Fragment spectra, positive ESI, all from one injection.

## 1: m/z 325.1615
62.0602: I = 10
81.0697: I = 9 "C6H9+"
85.0283: I = 9 "C4H5O2+"
125.0207: I = 13 "C4H6NaO3+"
143.0852: I = 14 "C11H11+ (loss of C4H15NaO6)"
151.0725: I = 12 "C7H12NaO2+ (loss of C8H14O4)"
157.1009: I = 14 "C12H13+ (loss of C3H13NaO6)"
196.9989: I = 33
203.1063: I = 20 "C13H15O2+ (loss of C2H11NaO4)"
223.1300: I = 131 "C11H20NaO3+ (loss of C4H6O3)"
251.1246: I = 14 "C12H20NaO4+ (loss of C3H6O2)"
261.1094: I = 15
263.1613: I = 217 "C14H24NaO3+ (loss of CH2O3)"
264.1646: I = 17
284.1030: I = 13
295.0771: I = 10
307.1508: I = 84 "C15H24NaO5+ (loss of H2O)"
325.1613: I = 999 "precursor"
What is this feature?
Ion C15H26NaO6+, likely [M+Na]+ of C15H26O6; structure open. Retention time: 3.4 min.

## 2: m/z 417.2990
71.0491: I = 999 "C4H7O+"
85.0646: I = 179 "C5H9O+"
93.0697: I = 152 "C7H9+"
97.0646: I = 258 "C6H9O+"
107.0854: I = 134 "C8H11+"
145.1009: I = 143 "C11H13+"
157.1009: I = 149 "C12H13+"
171.1165: I = 153 "C13H15+"
183.1165: I = 129 "C14H15+"
185.1321: I = 149 "C14H17+"
211.1477: I = 226 "C16H19+"
213.1633: I = 257 "C16H21+"
227.1790: I = 248 "C17H23+ (loss of C9H18O4)"
297.2205: I = 285 "C21H29O+ (loss of C5H12O3)"
315.2311: I = 154 "C21H31O2+ (loss of C5H10O2)"
381.2777: I = 156 "C26H37O2+ (loss of 2 H2O)"
399.2885: I = 242 "C26H39O3+ (loss of H2O)"
417.2988: I = 210 "precursor"
Identity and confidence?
The ion is C26H41O4+. Retention time: 3.5 min.

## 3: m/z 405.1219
130.0649: I = 933 "C9H8N+"
157.0757: I = 114 "C10H9N2+"
158.0598: I = 271 "C10H8NO+"
183.0547: I = 157
185.0709: I = 122
203.0485: I = 122
209.1530: I = 108
211.0492: I = 112
225.0655: I = 108
227.0119: I = 114
241.0273: I = 139
242.0919: I = 182 "C13H12N3O2+ (loss of C5H9NO3S)"
258.0539: I = 228
267.0753: I = 93
284.1025: I = 999 "C15H14N3O3+ (loss of C3H7NO2S)"
285.1059: I = 124
289.0635: I = 439 "C14H13N2O3S+ (loss of C4H8N2O2)"
388.0944: I = 122 "C18H18N3O5S+ (loss of NH3)"
Identity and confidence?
Ion C18H21N4O5S+, likely [M+H]+ of C18H20N4O5S; structure open. Retention time: 3.4 min.

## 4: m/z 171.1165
55.0544: I = 45 "C4H7+ (loss of C9H8)"
72.0443: I = 47
79.0541: I = 46 "C6H7+ (loss of C7H8)"
83.0854: I = 29 "C6H11+ (loss of C7H4)"
89.0707: I = 92
91.0540: I = 68 "C7H7+ (loss of C6H8)"
93.0697: I = 39 "C7H9+ (loss of C6H6)"
105.0697: I = 45 "C8H9+ (loss of C5H6)"
107.0853: I = 28 "C8H11+ (loss of C5H4)"
115.0538: I = 26 "C9H7+ (loss of C4H8)"
124.1119: I = 32
128.0618: I = 73 "C10H8+•"
129.0697: I = 353 "C10H9+ (loss of C3H6)"
142.0775: I = 62 "C11H10+•"
143.0853: I = 563 "C11H11+ (loss of C2H4)"
144.0887: I = 40
156.0930: I = 143 "C12H12+•"
171.1164: I = 999 "precursor"
What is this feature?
The ion is C13H15+. Retention time: 3.5 min.

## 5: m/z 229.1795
67.0542: I = 120 "C5H7+ (loss of C8H18O3)"
71.0491: I = 999 "C4H7O+ (loss of C9H18O2)"
81.0697: I = 178 "C6H9+ (loss of C7H16O3)"
85.0646: I = 83 "C5H9O+ (loss of C8H16O2)"
91.0541: I = 67
93.0697: I = 197 "C7H9+ (loss of C6H16O3)"
95.0854: I = 147 "C7H11+ (loss of C6H14O3)"
97.0646: I = 171 "C6H9O+ (loss of C7H16O2)"
105.0697: I = 83 "C8H9+ (loss of C5H16O3)"
107.0854: I = 144 "C8H11+ (loss of C5H14O3)"
109.1010: I = 156 "C8H13+ (loss of C5H12O3)"
111.0802: I = 124 "C7H11O+ (loss of C6H14O2)"
119.0853: I = 97 "C9H11+ (loss of C4H14O3)"
129.0907: I = 194 "C7H13O2+ (loss of C6H12O)"
133.1010: I = 94 "C10H13+ (loss of C3H12O3)"
147.1165: I = 73 "C11H15+ (loss of C2H10O3)"
175.1478: I = 78 "C13H19+ (loss of 3 H2O)"
211.1689: I = 66
What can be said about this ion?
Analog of 12-Hydroxy lauric acid (O=C(O)CCCCCCCCCCCO); mass difference +12.0000, +C. That gives C13H24O3 ([M+H]+). The link is tentative. Retention time: 3.5 min.

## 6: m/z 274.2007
69.0698: I = 81 "C5H9+"
81.0698: I = 82 "C6H9+ (loss of C8H19NO4)"
83.0854: I = 36 "C6H11+ (loss of C8H17NO4)"
86.0599: I = 999 "C4H8NO+ (loss of C10H20O3)"
87.0439: I = 75 "C4H7O2+ (loss of C10H21NO2)"
93.0697: I = 51 "C7H9+ (loss of C7H19NO4)"
95.0853: I = 55 "C7H11+ (loss of C7H17NO4)"
97.0646: I = 105 "C6H9O+ (loss of C8H19NO3)"
104.0704: I = 469 "C4H10NO2+ (loss of C10H18O2)"
107.0853: I = 116 "C8H11+ (loss of C6H17NO4)"
109.1010: I = 42 "C8H13+ (loss of C6H15NO4)"
111.0802: I = 34 "C7H11O+ (loss of C7H17NO3)"
135.1166: I = 92 "C10H15+ (loss of C4H13NO4)"
153.1271: I = 180 "C10H17O+ (loss of C4H11NO3)"
193.1221: I = 72
256.1902: I = 885 "C14H26NO3+ (loss of H2O)"
257.1934: I = 84
274.2009: I = 64 "precursor"
Which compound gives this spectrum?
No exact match. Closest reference: 3-hydroxynonanoyl GABA, CCCCCCC(O)CC(=O)NCCCC(=O)O ([M+H]+ 260.1856), shifted by +14.0157 (+CH2). Formula C14H27NO4, [M+H]+. The scaffold is a hypothesis. Retention time: 3.6 min.

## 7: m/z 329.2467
71.0491: I = 999 "C4H7O+"
81.0698: I = 613 "C6H9+"
93.0698: I = 393 "C7H9+"
97.0646: I = 532 "C6H9O+"
105.0697: I = 332 "C8H9+"
107.0853: I = 351 "C8H11+"
119.0854: I = 367 "C9H11+"
133.1010: I = 364 "C10H13+ (loss of C12H20O2)"
145.1009: I = 499 "C11H13+ (loss of C11H20O2)"
157.1009: I = 461 "C12H13+ (loss of C10H20O2)"
159.1165: I = 415 "C12H15+ (loss of C10H18O2)"
171.1164: I = 451 "C13H15+ (loss of C9H18O2)"
185.1322: I = 376 "C14H17+ (loss of C8H16O2)"
213.1634: I = 481 "C16H21+ (loss of C6H12O2)"
227.1790: I = 871 "C17H23+ (loss of C5H10O2)"
289.1042: I = 389
311.2368: I = 435 "C22H31O+ (loss of H2O)"
329.2473: I = 704 "precursor"
Which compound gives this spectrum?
Best ion formula, uncertain: C22H33O2+. May be an in-source fragment. Retention time: 3.5 min.

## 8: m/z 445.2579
71.0491: I = 999 "C4H7O+"
85.0282: I = 229 "C4H5O2+"
97.0646: I = 207 "C6H9O+"
119.0853: I = 186 "C9H11+"
125.0595: I = 207 "C7H9O2+"
145.1008: I = 278 "C11H13+"
157.1008: I = 215 "C12H13+"
169.1007: I = 187 "C13H13+"
183.1165: I = 255 "C14H15+"
197.1322: I = 206 "C15H17+"
209.1322: I = 210 "C16H17+"
211.1477: I = 222 "C16H19+"
311.1997: I = 295 "C21H27O2+ (loss of C5H10O4)"
339.1945: I = 454 "C22H27O3+ (loss of C4H10O3)"
391.2256: I = 344 "C26H31O3+ (loss of 3 H2O)"
409.2361: I = 651 "C26H33O4+ (loss of 2 H2O)"
427.2463: I = 498 "C26H35O5+ (loss of H2O)"
445.2574: I = 341 "precursor"
Annotation?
The ion is C26H37O6+. Retention time: 3.5 min.

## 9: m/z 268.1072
71.0491: I = 46 "C4H7O+ (loss of C11H7N3O)"
79.0541: I = 46 "C6H7+ (loss of C9H7N3O2)"
81.0697: I = 51 "C6H9+ (loss of C9H5N3O2)"
93.0697: I = 48 "C7H9+ (loss of C8H5N3O2)"
95.0490: I = 91 "C6H7O+ (loss of C9H7N3O)"
105.0697: I = 45 "C8H9+ (loss of C7H5N3O2)"
111.0550: I = 70 "C5H7N2O+ (loss of C10H7NO)"
119.0853: I = 55 "C9H11+ (loss of C6H3N3O2)"
131.0853: I = 50 "C10H11+ (loss of C5H3N3O2)"
151.0500: I = 123 "C7H7N2O2+ (loss of C8H7N)"
155.0600: I = 178 "C10H7N2+ (loss of C5H7NO2)"
157.0757: I = 118 "C10H9N2+ (loss of C5H5NO2)"
171.0917: I = 51 "C11H11N2+ (loss of C4H3NO2)"
185.0706: I = 245 "C11H9N2O+ (loss of C4H5NO)"
223.0860: I = 44 "C14H11N2O+ (loss of CH3NO)"
227.0788: I = 85
240.1127: I = 308 "C14H14N3O+ (loss of CO)"
268.1077: I = 999 "precursor"
Identity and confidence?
Ion C15H14N3O2+, likely [M+H]+ of C15H13N3O2; structure open. Retention time: 3.6 min.

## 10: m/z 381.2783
71.0491: I = 882 "C4H7O+"
81.0698: I = 179 "C6H9+"
85.0646: I = 214 "C5H9O+"
91.0541: I = 138 "C7H7+"
93.0697: I = 165 "C7H9+"
95.0853: I = 139 "C7H11+"
97.0647: I = 300 "C6H9O+"
105.0698: I = 143 "C8H9+"
107.0853: I = 182 "C8H11+"
145.1009: I = 175 "C11H13+"
197.1320: I = 151 "C15H17+ (loss of C11H20O2)"
209.1322: I = 164 "C16H17+ (loss of C10H20O2)"
211.1477: I = 141 "C16H19+ (loss of C10H18O2)"
223.1481: I = 141 "C17H19+ (loss of C9H18O2)"
295.2045: I = 174 "C21H27O+ (loss of C5H10O)"
297.2201: I = 317 "C21H29O+ (loss of C5H8O)"
363.2683: I = 241 "C26H35O+ (loss of H2O)"
381.2781: I = 999 "precursor"
Which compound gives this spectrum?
The ion is C26H37O2+. Retention time: 3.5 min.

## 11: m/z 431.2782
71.0491: I = 999 "C4H7O+"
85.0283: I = 182 "C4H5O2+"
93.0698: I = 209 "C7H9+"
97.0647: I = 469 "C6H9O+"
145.1009: I = 246 "C11H13+"
157.1009: I = 220 "C12H13+"
171.1164: I = 242 "C13H15+"
183.1165: I = 217 "C14H15+"
185.1321: I = 201 "C14H17+"
211.1478: I = 279 "C16H19+"
213.1633: I = 249 "C16H21+"
216.1228: I = 201
227.1789: I = 225 "C17H23+"
311.2010: I = 236 "C21H27O2+ (loss of C5H12O3)"
329.2112: I = 190 "C21H29O3+ (loss of C5H10O2)"
395.2571: I = 245 "C26H35O3+ (loss of 2 H2O)"
413.2674: I = 349 "C26H37O4+ (loss of H2O)"
431.2801: I = 271 "precursor"
What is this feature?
The ion is C26H39O5+. Retention time: 3.5 min.

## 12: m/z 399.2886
71.0491: I = 999 "C4H7O+"
81.0698: I = 123 "C6H9+"
85.0646: I = 176 "C5H9O+"
93.0697: I = 132 "C7H9+"
95.0854: I = 140 "C7H11+"
97.0647: I = 342 "C6H9O+"
145.1009: I = 142 "C11H13+"
157.1009: I = 132 "C12H13+"
171.1164: I = 138 "C13H15+"
183.1166: I = 149 "C14H15+"
197.1322: I = 143 "C15H17+"
211.1477: I = 173 "C16H19+ (loss of C10H20O3)"
213.1634: I = 161 "C16H21+ (loss of C10H18O3)"
295.2052: I = 143 "C21H27O+ (loss of C5H12O2)"
297.2205: I = 365 "C21H29O+ (loss of C5H10O2)"
311.2360: I = 126 "C22H31O+ (loss of C4H8O2)"
381.2780: I = 340 "C26H37O2+ (loss of H2O)"
399.2886: I = 747 "precursor"
Identity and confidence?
The ion is C26H39O3+. Retention time: 3.5 min.

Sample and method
Organism: Alternaria
Acquired on: Q Exactive
This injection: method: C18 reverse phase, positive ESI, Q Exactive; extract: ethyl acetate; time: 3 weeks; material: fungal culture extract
Project: Chemical and Genetic Fungal Diversity
Tags: LCMS, ALTERNARIA
